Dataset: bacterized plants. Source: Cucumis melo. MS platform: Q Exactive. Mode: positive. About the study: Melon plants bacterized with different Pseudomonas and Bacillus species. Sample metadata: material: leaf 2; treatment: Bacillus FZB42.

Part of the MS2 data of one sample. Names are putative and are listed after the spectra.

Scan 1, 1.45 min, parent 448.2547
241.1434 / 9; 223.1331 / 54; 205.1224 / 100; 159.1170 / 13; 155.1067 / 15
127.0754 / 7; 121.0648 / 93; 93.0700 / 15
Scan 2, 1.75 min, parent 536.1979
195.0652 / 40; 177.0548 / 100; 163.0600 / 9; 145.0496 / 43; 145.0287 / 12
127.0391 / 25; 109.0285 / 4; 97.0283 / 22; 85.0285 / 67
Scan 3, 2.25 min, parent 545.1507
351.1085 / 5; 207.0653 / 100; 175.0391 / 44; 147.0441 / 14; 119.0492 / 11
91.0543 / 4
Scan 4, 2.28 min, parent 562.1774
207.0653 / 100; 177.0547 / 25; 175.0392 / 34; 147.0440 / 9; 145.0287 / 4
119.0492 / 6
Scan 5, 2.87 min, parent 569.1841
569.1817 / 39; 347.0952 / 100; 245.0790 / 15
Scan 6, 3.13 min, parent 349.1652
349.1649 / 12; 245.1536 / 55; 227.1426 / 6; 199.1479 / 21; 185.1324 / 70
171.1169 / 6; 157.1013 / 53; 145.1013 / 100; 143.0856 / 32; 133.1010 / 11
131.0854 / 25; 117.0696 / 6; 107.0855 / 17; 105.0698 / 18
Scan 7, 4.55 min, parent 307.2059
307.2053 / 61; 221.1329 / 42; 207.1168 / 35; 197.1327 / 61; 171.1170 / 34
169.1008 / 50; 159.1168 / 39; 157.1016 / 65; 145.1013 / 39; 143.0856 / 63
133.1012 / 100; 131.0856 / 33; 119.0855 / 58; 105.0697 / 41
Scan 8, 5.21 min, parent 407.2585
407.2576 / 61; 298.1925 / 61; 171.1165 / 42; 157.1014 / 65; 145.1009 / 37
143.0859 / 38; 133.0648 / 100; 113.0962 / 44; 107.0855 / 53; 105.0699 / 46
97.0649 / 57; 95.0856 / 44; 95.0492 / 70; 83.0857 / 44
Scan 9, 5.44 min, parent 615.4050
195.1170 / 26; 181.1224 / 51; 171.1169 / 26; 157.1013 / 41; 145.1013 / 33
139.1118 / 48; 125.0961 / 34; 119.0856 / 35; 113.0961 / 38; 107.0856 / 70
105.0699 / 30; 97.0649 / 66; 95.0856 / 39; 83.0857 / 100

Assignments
1 (448.2547): Ion formula probably C21H38NO9+.
Peaks: 93.0700 C7H9+ | 121.0648 C8H9O+ | 127.0754 C7H11O2+ | 155.1067 C9H15O2+ | 159.1170 C12H15+ | 205.1224 C13H17O2+ | 223.1331 C13H19O3+ | 241.1434 C13H21O4+
2 (536.1979): Ion C22H34NO14+, likely [M+NH4]+ of C22H30O14; structure open.
Candidates for C22H30O14 [M+NH4]+, with the chance of each: 0.07 COc1cc(C=CC(=O)O)ccc1OC1OC(COC2OC(CO)C(O)C(O)C2O)C(O)C(O)C1O (in silico) | 0.04 COc1cc(C=CC(=O)O)ccc1OC1OC(CO)C(OC2OC(CO)C(O)C(O)C2O)C(O)C1O | 0.03 COc1cc(C=CC(=O)O)ccc1OC1OC(CO)C(O)C(O)C1OC1OC(CO)C(O)C(O)C1O (in silico) | 0.86 not listed
Peaks: 85.0285 C4H5O2+ | 97.0283 C5H5O2+ | 109.0285 C6H5O2+ | 127.0391 C6H7O3+ | 145.0287 C9H5O2+ | 145.0496 C6H9O4+ | 163.0600 C6H11O5+ | 177.0548 C10H9O3+ | 195.0652 C10H11O4+
3 (545.1507): Ion formula C23H29O15+; adduct and structure open.
Peaks: 91.0543 C7H7+ | 119.0492 C8H7O+ | 147.0441 C9H7O2+ | 175.0391 C10H7O3+ | 207.0653 C11H11O4+ | 351.1085 C17H19O8+
4 (562.1774): Ion formula C23H32NO15+; adduct and structure open. This ion alone may not settle the call.
Peaks: 119.0492 C8H7O+ | 145.0287 C9H5O2+ | 147.0440 C9H7O2+ | 175.0392 C10H7O3+ | 177.0547 C10H9O3+ | 207.0653 C11H11O4+
5 (569.1841): Ion formula C24H34NaO14+; adduct and structure open.
Peaks: 245.0790 C12H14NaO4+ | 347.0952 C12H20NaO10+ | 569.1817 C24H34NaO14+ precursor
6 (349.1652): Ion formula probably C19H25O6+.
Peaks: 105.0698 C8H9+ | 107.0855 C8H11+ | 117.0696 C9H9+ | 131.0854 C10H11+ | 133.1010 C10H13+ | 143.0856 C11H11+ | 145.1013 C11H13+ | 157.1013 C12H13+ | 171.1169 C13H15+ | 185.1324 C14H17+ | 199.1479 C15H19+ | 227.1426 C16H19O+ | 245.1536 C16H21O2+ | 349.1649 C19H25O6+ precursor
7 (307.2059): Ion formula probably C22H27O+.
Peaks: 105.0697 C8H9+ | 119.0855 C9H11+ | 131.0856 C10H11+ | 133.1012 C10H13+ | 143.0856 C11H11+ | 145.1013 C11H13+ | 157.1016 C12H13+ | 159.1168 C12H15+ | 169.1008 C13H13+ | 171.1170 C13H15+ | 197.1327 C15H17+ | 207.1168 C16H15+ | 221.1329 C17H17+ (C5H10O lost) | 307.2053 C22H27O+ precursor
8 (407.2585): Ion formula probably C27H35O3+.
Peaks: 83.0857 C6H11+ | 95.0492 C6H7O+ | 95.0856 C7H11+ | 97.0649 C6H9O+ | 105.0699 C8H9+ | 107.0855 C8H11+ | 113.0962 C7H13O+ | 133.0648 C9H9O+ | 143.0859 C11H11+ | 145.1009 C11H13+ | 157.1014 C12H13+ | 171.1165 C13H15+ | 298.1925 C20H26O2+• | 407.2576 C27H35O3+ precursor
9 (615.4050): Ion formula C40H55O5+; adduct and structure open. This ion alone may not settle the call.
Peaks: 83.0857 C6H11+ | 95.0856 C7H11+ | 97.0649 C6H9O+ | 105.0699 C8H9+ | 107.0856 C8H11+ | 113.0961 C7H13O+ | 119.0856 C9H11+ | 125.0961 C8H13O+ | 139.1118 C9H15O+ | 145.1013 C11H13+ | 157.1013 C12H13+ | 171.1169 C13H15+ | 181.1224 C11H17O2+ | 195.1170 C15H15+
